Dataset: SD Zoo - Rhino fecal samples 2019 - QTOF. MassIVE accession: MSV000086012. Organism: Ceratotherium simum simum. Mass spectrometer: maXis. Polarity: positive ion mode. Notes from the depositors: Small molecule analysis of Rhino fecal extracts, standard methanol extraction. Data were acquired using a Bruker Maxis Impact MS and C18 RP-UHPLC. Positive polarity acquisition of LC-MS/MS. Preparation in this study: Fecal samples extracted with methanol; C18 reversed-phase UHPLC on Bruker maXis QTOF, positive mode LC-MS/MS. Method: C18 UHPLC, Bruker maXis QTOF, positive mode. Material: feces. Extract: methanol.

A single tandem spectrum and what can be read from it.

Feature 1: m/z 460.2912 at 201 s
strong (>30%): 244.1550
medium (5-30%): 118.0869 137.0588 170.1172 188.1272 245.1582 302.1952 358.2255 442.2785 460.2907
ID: Formula only (level 4): C23H41NO8, [M+H]+.
Annotated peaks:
- 118.0869 = C5H12NO2+
- 137.0588 = C8H9O2+
- 170.1172 = C9H16NO2+
- 188.1272 = C9H18NO3+
- 244.1550 = C12H22NO4+
- 302.1952 = C15H28NO5+ loss of C8H14O3
- 358.2255 = C18H32NO6+ loss of C5H10O2
- 442.2785 = C23H40NO7+ loss of H2O
- 460.2907 = precursor
